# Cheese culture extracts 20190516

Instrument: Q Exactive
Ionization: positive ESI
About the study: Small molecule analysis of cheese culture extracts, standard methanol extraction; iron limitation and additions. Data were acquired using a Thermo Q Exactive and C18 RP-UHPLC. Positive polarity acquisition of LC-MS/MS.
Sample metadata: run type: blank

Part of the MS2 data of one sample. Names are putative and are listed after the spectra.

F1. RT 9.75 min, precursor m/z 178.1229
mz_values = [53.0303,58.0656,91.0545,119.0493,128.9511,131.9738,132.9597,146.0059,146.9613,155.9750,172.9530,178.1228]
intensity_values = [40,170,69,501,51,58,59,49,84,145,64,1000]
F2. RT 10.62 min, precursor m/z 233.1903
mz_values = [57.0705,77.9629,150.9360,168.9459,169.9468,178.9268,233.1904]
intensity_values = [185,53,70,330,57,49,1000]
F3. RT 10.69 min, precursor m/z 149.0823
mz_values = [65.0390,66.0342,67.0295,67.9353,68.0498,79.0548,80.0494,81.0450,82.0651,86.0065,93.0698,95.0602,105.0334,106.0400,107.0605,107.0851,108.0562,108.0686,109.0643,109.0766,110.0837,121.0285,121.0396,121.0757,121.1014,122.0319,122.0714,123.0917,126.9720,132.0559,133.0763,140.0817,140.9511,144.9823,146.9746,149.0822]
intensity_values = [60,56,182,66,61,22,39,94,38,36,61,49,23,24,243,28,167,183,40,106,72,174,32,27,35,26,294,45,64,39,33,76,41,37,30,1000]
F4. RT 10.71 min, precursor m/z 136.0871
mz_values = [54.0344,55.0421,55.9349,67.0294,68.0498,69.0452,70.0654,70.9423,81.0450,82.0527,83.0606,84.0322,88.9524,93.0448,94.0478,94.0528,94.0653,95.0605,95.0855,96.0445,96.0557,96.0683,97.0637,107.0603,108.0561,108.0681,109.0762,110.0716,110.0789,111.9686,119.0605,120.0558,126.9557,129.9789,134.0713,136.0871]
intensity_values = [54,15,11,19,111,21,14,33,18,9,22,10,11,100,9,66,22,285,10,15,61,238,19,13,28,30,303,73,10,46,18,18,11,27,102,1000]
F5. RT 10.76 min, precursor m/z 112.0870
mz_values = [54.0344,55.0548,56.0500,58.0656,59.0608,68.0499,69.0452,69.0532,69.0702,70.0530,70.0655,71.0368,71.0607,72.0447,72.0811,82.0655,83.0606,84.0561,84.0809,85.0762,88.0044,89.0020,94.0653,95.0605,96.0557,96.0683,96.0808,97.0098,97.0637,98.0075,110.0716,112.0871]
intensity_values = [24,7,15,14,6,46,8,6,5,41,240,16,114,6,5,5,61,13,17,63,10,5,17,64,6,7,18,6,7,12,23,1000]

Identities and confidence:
F1 (178.1229): Composition C11H16NO+; not identified further.
Peak formulas, by exact mass: 58.0656 C3H8N+ | 91.0545 C7H7+ (loss of C4H9NO) | 119.0493 C8H7O+ (loss of C3H9N) | 178.1228 precursor
Chance of each structure for C11H16NO [M]+: (2-formylphenyl)methyl-trimethylazanium, C[N+](C)(C)Cc1ccccc1C=O 14% | trimethyl(phenacyl)azanium, C[N+](C)(C)CC(=O)c1ccccc1 14% | (3-formylphenyl)methyl-trimethylazanium, C[N+](C)(C)Cc1cccc(C=O)c1 11% | (4-formylphenyl)methyl-trimethylazanium, C[N+](C)(C)Cc1ccc(C=O)cc1 7% | something else 54%
F2 (233.1903): No annotation.
F3 (149.0823): Composition C7H9N4+; not identified further.
Peak formulas, by exact mass: 65.0390 C5H5+ (loss of C2H4N4) | 66.0342 C4H4N+ (loss of C3H5N3) | 67.0295 C3H3N2+ (loss of C4H6N2) | 68.0498 C4H6N+ (loss of C3H3N3) | 80.0494 C5H6N+ (loss of C2H3N3) | 81.0450 C4H5N2+ (loss of C3H4N2) | 82.0651 C5H8N+ (loss of C2HN3) | 95.0602 C5H7N2+ (loss of C2H2N2) | 106.0400 C5H4N3+ (loss of C2H5N) | 107.0605 C6H7N2+ (loss of CH2N2) | 108.0562 C5H6N3+ (loss of C2H3N) | 108.0686 C6H8N2+• | 109.0643 C5H7N3+• | 109.0766 C6H9N2+ (loss of CN2) | 122.0714 C6H8N3+ (loss of HCN) | 132.0559 C7H6N3+ (loss of NH3) | 149.0822 precursor
F4 (136.0871): Composition C7H10N3+; not identified further.
Peak formulas, by exact mass: 54.0344 C3H4N+ (loss of C4H6N2) | 67.0294 C3H3N2+ (loss of C4H7N) | 68.0498 C4H6N+ (loss of C3H4N2) | 69.0452 C3H5N2+ (loss of C4H5N) | 70.0654 C4H8N+ (loss of C3H2N2) | 81.0450 C4H5N2+ (loss of C3H5N) | 83.0606 C4H7N2+ (loss of C3H3N) | 93.0448 C5H5N2+ (loss of C2H5N) | 94.0528 C5H6N2+• | 94.0653 C6H8N+ (loss of CH2N2) | 95.0605 C5H7N2+ (loss of C2H3N) | 96.0557 C4H6N3+ (loss of C3H4) | 107.0603 C6H7N2+ (loss of CH3N) | 108.0561 C5H6N3+ (loss of C2H4) | 109.0762 C6H9N2+ (loss of HCN) | 110.0716 C5H8N3+ (loss of C2H2) | 119.0605 C7H7N2+ (loss of NH3) | 120.0558 C6H6N3+ (loss of CH4) | 136.0871 precursor
F5 (112.0870): Composition C5H10N3+; not identified further.
Peak formulas, by exact mass: 54.0344 C3H4N+ (loss of C2H6N2) | 56.0500 C3H6N+ (loss of C2H4N2) | 58.0656 C3H8N+ (loss of C2H2N2) | 68.0499 C4H6N+ (loss of CH4N2) | 70.0655 C4H8N+ (loss of CH2N2) | 71.0607 C3H7N2+ (loss of C2H3N) | 83.0606 C4H7N2+ (loss of CH3N) | 84.0561 C3H6N3+ (loss of C2H4) | 85.0762 C4H9N2+ (loss of HCN) | 95.0605 C5H7N2+ (loss of NH3) | 112.0871 precursor
